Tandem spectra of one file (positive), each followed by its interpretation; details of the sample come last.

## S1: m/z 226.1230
(91.0543,100) C7H7+
(226.1227,16) C15H16NO+ precursor
(181.1010,11) C14H13+ loss of CH3NO
(148.0758,8) C9H10NO+ loss of C6H6
(90.9766,4)
(91.9130,3)
(52.9264,1)
Interpretation: Composition C15H16NO+; not identified further. Estimated probability 1.00. RT 303 s.

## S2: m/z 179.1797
(95.0855,100) C7H11+ loss of C6H12
(109.1011,86) C8H13+ loss of C5H10
(123.1168,66) C9H15+ loss of C4H8
(156.9693,55)
(134.0124,50)
(116.0018,50)
(81.0701,48) C6H9+ loss of C7H14
(56.9653,35)
(97.9913,31)
(155.9748,28)
(113.9639,21)
(138.9587,13)
(131.9745,11)
(179.1800,10) C13H23+ precursor
(133.9529,8)
(90.9478,8)
(67.0546,8) C5H7+
(132.9584,7)
(133.1011,6)
(112.9983,6)
Interpretation: Composition C13H23+; not identified further. Estimated probability 0.97. RT 296 s.

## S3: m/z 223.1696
(223.1693,100) C14H23O2+ precursor
(205.1591,55) C14H21O+ loss of H2O
(71.0493,46) C4H7O+
(137.0962,43) C9H13O+ loss of C5H10O
(107.0856,40) C8H11+
(149.1326,34) C11H17+ loss of C3H6O2
(109.1014,30) C8H13+
(95.0855,27) C7H11+
(125.0963,27) C8H13O+ loss of C6H10O
(187.1481,13) C14H19+ loss of 2 H2O
(121.1013,10) C9H13+
(145.1018,8) C11H13+ loss of C3H10O2
(147.1174,8) C11H15+ loss of C3H8O2
(199.9966,8)
(81.0703,8) C6H9+
(67.0545,7) C5H7+
(177.7854,7)
(149.0960,6) C10H13O+ loss of C4H10O
(99.0803,6) C6H11O+
(165.9036,6)
(92.1250,5)
(51.0541,5)
Interpretation: Composition C14H23O2+; not identified further. Estimated probability 1.00. RT 228 s.

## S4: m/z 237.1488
(237.1489,100) C14H21O3+ precursor
(195.1381,64) C12H19O2+ loss of C2H2O
(109.1013,9) C8H13+
(95.0858,8) C7H11+
(191.1430,7) C13H19O+ loss of CH2O2
(172.1043,5)
(55.0549,5) C4H7+
(59.9123,4)
Interpretation: Composition C14H21O3+; not identified further. Estimated probability 0.99. RT 301 s.

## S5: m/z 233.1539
(233.1537,100) C15H21O2+ precursor
(215.1435,80) C15H19O+ loss of H2O
(83.0857,62) C6H11+
(121.0646,39) C8H9O+
(135.0805,26) C9H11O+ loss of C6H10O
(93.0700,19) C7H9+
(55.0547,9) C4H7+
(81.0701,8) C6H9+
(123.0809,6) C8H11O+
(173.0969,6) C12H13O+ loss of C3H8O
(197.1324,6) C15H17+ loss of 2 H2O
(163.1127,5) C11H15O+ loss of C4H6O
(173.1335,5) C13H17+ loss of C2H4O2
(119.0858,5) C9H11+
(187.1483,5) C14H19+ loss of CH2O2
(145.1011,5) C11H13+ loss of C4H8O2
(111.0809,5) C7H11O+
(107.0857,5) C8H11+
(106.9716,4)
Interpretation: Composition C15H21O2+; not identified further. Estimated probability 1.00. RT 302 s.

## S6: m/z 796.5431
(89.0598,100) C4H9O2+
(57.0704,57) C4H9+
(133.0859,54) C6H13O3+
(87.0442,37) C4H7O2+
(277.2157,13) C18H29O2+
(233.1912,12)
(91.9132,11)
(177.1122,11) C8H17O4+
(666.5876,10)
(121.0651,10) C8H9O+
(99.9668,7)
(305.3556,7)
(267.3053,7) C19H39+
(172.1491,7)
(76.0704,6)
(107.0692,6)
(67.0437,5)
Interpretation: Ion C40H78NO14+, likely [M+NH4]+ of C40H74O14; structure open. Class: Benzene and substituted derivatives. Estimated probability 0.93. RT 383 s.
Chance of each structure for C40H74O14 [M+NH4]+: 0.48 Triton X-100.13, CC(C)(C)CC(C)(C)c1ccc(OCCOCCOCCOCCOCCOCCOCCOCCOCCOCCOCCOCCOCCO)cc1; 0.15 CCCCCCCCc1ccc(OCCOCCOCCOCCOCCOCCOCCOCCOCCOCCOCCOCCOCCO)cc1; 0.37 something else

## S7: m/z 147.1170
(147.1168,100) C11H15+ precursor
(105.0698,82) C8H9+ loss of C3H6
(119.0856,57) C9H11+ loss of C2H4
(123.9643,38)
(91.0543,30) C7H7+ loss of C4H8
(124.0146,9)
(105.9541,4)
(64.9276,4)
(67.0545,3) C5H7+ loss of C6H8
(104.9389,3)
(94.0932,3)
Interpretation: Composition C11H15+; not identified further. Estimated probability 1.00. RT 254 s.

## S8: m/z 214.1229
(146.0601,100) C9H8NO+ loss of C5H8
(69.0702,71) C5H9+
(149.9404,27)
(118.0651,23) C8H8N+ loss of C6H8O
(214.1223,9) C14H16NO+ precursor
(84.9599,7)
(131.9296,7)
(204.9344,3)
(147.0633,2)
(176.9386,2)
(70.0737,2)
Interpretation: Composition C14H16NO+; not identified further. Estimated probability 0.99. RT 310 s.
Chance of each structure for C14H15NO [M+H]+: 0.41 1-(3-methylbut-2-enyl)indole-3-carbaldehyde, CC(C)=CCn1cc(C=O)c2ccccc21; 0.14 1-(2-methylbut-3-en-2-yl)indole-3-carbaldehyde, C=CC(C)(C)n1cc(C=O)c2ccccc21; 0.45 something else

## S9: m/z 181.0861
(135.0804,100) C9H11O+ loss of CH2O2
(181.0865,32) C10H13O3+ precursor
(116.9719,16)
(140.0680,8)
(56.9653,8)
(134.0124,8)
(116.0022,4)
(136.0843,4)
(139.9879,3)
(139.0752,2)
Interpretation: Ion C10H13O3+, likely [M+H]+ of C10H12O3; structure open. Estimated probability 0.96. RT 281 s.

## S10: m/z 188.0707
(160.0757,100) C10H10NO+ loss of CO
(142.0651,67) C10H8N+ loss of CH2O2
(188.0705,26) C11H10NO2+ precursor
(132.0807,6) C9H10N+ loss of C2O2
(161.0793,4)
(144.0806,4)
(115.0541,3)
(143.0693,2)
(118.0651,2)
(146.0600,2)
Interpretation: Composition C11H10NO2+; not identified further. Estimated probability 1.00. RT 308 s.

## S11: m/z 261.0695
(144.0444,100) C9H6NO+
(91.0211,59) C3H7OS+
(171.0555,24) C10H7N2O+ loss of C3H6OS
(118.0321,24) C4H8NOS+
(261.0674,11) C13H13N2O2S+ precursor
(129.9956,10) C4H4NO2S+
(229.0432,9) C12H9N2OS+ loss of CH4O
(86.0062,7) C3H4NS+
(58.9956,6) C2H3S+
(89.9249,5)
Interpretation: Composition C13H13N2O2S+; not identified further. Estimated probability 0.90. RT 273 s.

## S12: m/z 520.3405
(184.0737,100) C5H15NO4P+
(104.1071,80) C5H14NO+
(86.0968,11) C5H12N+
(332.0863,6)
(295.1869,6)
(124.9995,6) C2H6O4P+
(76.9058,5)
(74.8909,5)
(76.9680,5)
Interpretation: LPC 18:2, C26H50NO7P, [M+H]+; lysophosphatidylcholine by its class-specific fragments. RT 361 s.

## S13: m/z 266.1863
(266.1863,100) C14H24N3O2+ precursor
(248.1756,60) C14H22N3O+ loss of H2O
(220.1811,23) C13H22N3+ loss of CH2O2
(62.0530,3)
(72.0844,3)
Interpretation: Composition C14H24N3O2+; not identified further. Estimated probability 0.97. RT 216 s.
Chance of each structure for C14H23N3O2 [M+H]+: 0.12 CCCn1cnc2c1CCC(CCCN)(C(=O)O)C2; 0.88 something else

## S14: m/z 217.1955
(217.1955,100) C16H25+ precursor
(135.1170,49) C10H15+ loss of C6H10
(121.1010,38) C9H13+ loss of C7H12
(161.1325,17) C12H17+ loss of C4H8
(80.9480,12)
(147.1170,11) C11H15+ loss of C5H10
(81.0702,9) C6H9+
(95.0854,8) C7H11+
(133.1013,8) C10H13+ loss of C6H12
(93.0699,8) C7H9+
(105.0702,8) C8H9+
(152.9643,8)
(177.1118,7)
(155.0051,7)
(83.0854,6) C6H11+
Interpretation: Composition C16H25+; not identified further. Estimated probability 1.00. RT 376 s.

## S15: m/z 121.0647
(121.0647,100) C8H9O+ precursor
(93.0699,64) C7H9+ loss of CO
(103.0542,33) C8H7+ loss of H2O
(91.0541,25) C7H7+ loss of CH2O
(97.0076,16)
(79.0544,6) C6H7+ loss of C2H2O
(67.0546,5) C5H7+ loss of C3H2O
(105.0700,5)
(53.0392,4) C4H5+ loss of C4H4O
(99.0028,4)
Interpretation: Composition C8H9O+; not identified further. Class: Benzene and substituted derivatives. Estimated probability 1.00. RT 219 s.

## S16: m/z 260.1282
(214.1227,100) C14H16NO+ loss of CH2O2
(146.0599,22) C9H8NO+
(69.0701,17) C5H9+
(125.8602,4)
(206.8358,3)
(64.9854,3)
(85.9617,3)
Interpretation: Composition C15H18NO3+; not identified further. Estimated probability 0.99. RT 269 s.

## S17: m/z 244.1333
(188.0706,100) C11H10NO2+ loss of C4H8
(244.1332,61) C15H18NO2+ precursor
(69.0702,52) C5H9+
(160.0757,32) C10H10NO+ loss of C5H8O
(198.1276,23) C14H16N+ loss of CH2O2
(130.0652,12) C9H8N+
(176.0706,9) C10H10NO2+ loss of C5H8
(142.0649,6) C10H8N+
(189.0739,5)
Interpretation: Ion C15H18NO2+, likely [M+H]+ of C15H17NO2; structure open. Class: Indoles and derivatives. Estimated probability 0.99. RT 308 s.
Chance of each structure for C15H17NO2 [M+H]+: 0.10 Monaprenylindole A, CC(C)=CCc1ccc2c(CC(=O)O)c[nH]c2c1; 0.06 CC(C)=CCOC(=O)Cc1c[nH]c2ccccc12 (in silico); 0.84 something else

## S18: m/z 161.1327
(161.1323,100) C12H17+ precursor
(119.0853,53) C9H11+ loss of C3H6
(105.0701,39) C8H9+ loss of C4H8
(133.1012,32) C10H13+ loss of C2H4
(81.0700,18) C6H9+ loss of C6H8
(91.0544,8) C7H7+ loss of C5H10
(93.0700,7) C7H9+ loss of C5H8
(79.0545,6) C6H7+ loss of C6H10
(84.9600,5)
Interpretation: Composition C12H17+; not identified further. Estimated probability 1.00. RT 282 s.

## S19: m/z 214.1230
(69.0702,100) C5H9+
(146.0600,80) C9H8NO+ loss of C5H8
(214.1227,62) C14H16NO+ precursor
(149.9406,9)
(176.9384,5)
(158.9272,4)
(84.9600,4)
(147.0628,3)
(188.8864,2)
(167.9987,2)
Interpretation: Composition C14H16NO+; not identified further. Estimated probability 0.99. RT 268 s.
Chance of each structure for C14H15NO [M+H]+: 0.27 1-(3-methylbut-2-enyl)indole-3-carbaldehyde, CC(C)=CCn1cc(C=O)c2ccccc21; 0.14 1-(2-methylbut-3-en-2-yl)indole-3-carbaldehyde, C=CC(C)(C)n1cc(C=O)c2ccccc21; 0.59 something else

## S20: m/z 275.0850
(185.0709,100) C11H9N2O+ loss of C3H6OS
(275.0847,47) C14H15N2O2S+ precursor
(144.0444,10) C9H6NO+
(186.0773,7)
(132.0476,6) C5H10NOS+
(217.0425,2)
(170.0480,2)
(243.0590,2)
(221.1097,2)
(107.9456,2)
Interpretation: Level 4: C14H14N2O2S | [M+H]+. RT 268 s.

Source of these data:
Organism: Mus musculus
Mass spectrometer: Q Exactive
Study design: Male C57BL/6N mice were immunized with heat-killed Mycobacterium vaccae or vehicle, then exposed to normal light:dark cycles or chronic disruption of rhythms, followed by acute social defeat or home cage control. Plasma metabolome was profiled by LC-MS/MS on day 64.
Treatment: vehicle (borate-buffered saline)
Social defeat: yes
Setting: chronic disruption of rhythms
Material: blood plasma
Strain: C57BL/6N
Time: day 64
Latitude and longitude as deposited: 40.10 N, 107.25 W
Method: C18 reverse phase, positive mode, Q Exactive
Data set: ONR Primary - plasma
